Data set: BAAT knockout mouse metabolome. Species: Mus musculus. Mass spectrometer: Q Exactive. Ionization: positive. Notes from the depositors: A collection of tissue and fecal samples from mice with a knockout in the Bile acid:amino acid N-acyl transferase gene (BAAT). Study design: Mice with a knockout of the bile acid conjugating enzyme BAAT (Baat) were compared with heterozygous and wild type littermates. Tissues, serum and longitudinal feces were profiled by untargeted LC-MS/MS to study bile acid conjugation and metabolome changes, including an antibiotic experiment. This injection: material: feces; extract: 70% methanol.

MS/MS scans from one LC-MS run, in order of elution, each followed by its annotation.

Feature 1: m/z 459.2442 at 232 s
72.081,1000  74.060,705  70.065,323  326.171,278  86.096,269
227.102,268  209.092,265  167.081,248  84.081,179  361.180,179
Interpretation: C20H35N4O8+; most likely C20H34N4O8 as [M+H]+. No structure assigned. Confidence 0.96.
Peak assignments: m/z 326.171 C15H24N3O5+ loss of C5H11NO3 | m/z 227.102 C10H15N2O4+ | m/z 209.092 C10H13N2O3+ | m/z 167.081 C8H11N2O2+ | m/z 86.096 C5H12N+ | m/z 84.081 C5H10N+ | m/z 74.060 C3H8NO+ | m/z 72.081 C4H10N+ | m/z 70.065 C4H8N+
Chance of each structure for C20H34N4O8 [M+H]+: CC(=O)NC(C(=O)NC(C(=O)NC(C(=O)N1CCCC1C(=O)O)C(C)C)C(C)O)C(C)O (in silico), p=0.19 | something else, p=0.81

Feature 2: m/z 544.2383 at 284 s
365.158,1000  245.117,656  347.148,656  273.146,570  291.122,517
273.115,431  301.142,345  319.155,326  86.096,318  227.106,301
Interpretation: Ion formula C25H38NO12+; adduct and structure open. Confidence 0.98.
Peak assignments: m/z 365.158 C19H25O7+ loss of C6H13NO5 | m/z 347.148 C19H23O6+ loss of C6H15NO6 | m/z 319.155 C18H23O5+ | m/z 301.142 C18H21O4+ | m/z 291.122 C16H19O5+ | m/z 273.115 C19H15NO+• | m/z 245.117 C15H17O3+ | m/z 227.106 C15H15O2+

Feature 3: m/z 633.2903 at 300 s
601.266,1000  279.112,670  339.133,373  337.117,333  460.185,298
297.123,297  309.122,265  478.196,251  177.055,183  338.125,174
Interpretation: C34H41N4O8+; most likely C34H40N4O8 as [M+H]+. No structure assigned. Confidence 0.92.
Peak assignments: m/z 601.266 C33H37N4O7+ loss of CH4O | m/z 478.196 C26H28N3O6+ loss of C8H13NO2 | m/z 460.185 C26H26N3O5+ loss of C8H15NO3 | m/z 339.133 C19H19N2O4+ | m/z 338.125 C19H18N2O4+• | m/z 337.117 C19H17N2O4+ | m/z 309.122 C18H17N2O3+ | m/z 297.123 C17H17N2O3+ | m/z 279.112 C17H15N2O2+ | m/z 177.055 C10H9O3+
Chance of each structure for C34H40N4O8 [M+H]+: C=CC1=C(C)C(Cc2[nH]c(C3c4[nH]c(CC5NC(=O)C(C)=C5CCO)c(C)c4C(=O)C3C(=O)OC)c(CCC(=O)O)c2C)NC1=O, p=0.45 | COC(=O)C1C(=O)c2c([nH]c(Cc3[nH]c(C=O)c(C)c3CCO)c2C)C1c1[nH]c(CC2NC(=O)C(C)=C2C)c(C)c1CCC(=O)O (in silico), p=0.03 | something else, p=0.52

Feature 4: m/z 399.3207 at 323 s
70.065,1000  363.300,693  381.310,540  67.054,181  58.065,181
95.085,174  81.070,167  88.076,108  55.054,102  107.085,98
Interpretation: C22H43N2O4+; most likely C22H42N2O4 as [M+H]+. No structure assigned. Confidence 0.91.
Peak assignments: m/z 381.310 C22H41N2O3+ loss of H2O | m/z 363.300 C22H39N2O2+ loss of 2 H2O | m/z 107.085 C8H11+ | m/z 95.085 C7H11+ | m/z 88.076 C4H10NO+ | m/z 81.070 C6H9+ | m/z 70.065 C4H8N+ | m/z 67.054 C5H7+ | m/z 58.065 C3H8N+ | m/z 55.054 C4H7+

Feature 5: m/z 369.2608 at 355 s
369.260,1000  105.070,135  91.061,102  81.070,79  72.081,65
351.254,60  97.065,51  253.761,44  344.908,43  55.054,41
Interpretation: C19H38NaO5+; most likely C19H38O5 as [M+Na]+. No structure assigned. Another ion of the same compound would help confirm this. Confidence 0.92.
Peak assignments: m/z 369.260 precursor | m/z 105.070 C8H9+ | m/z 97.065 C6H9O+ | m/z 81.070 C6H9+ | m/z 55.054 C4H7+
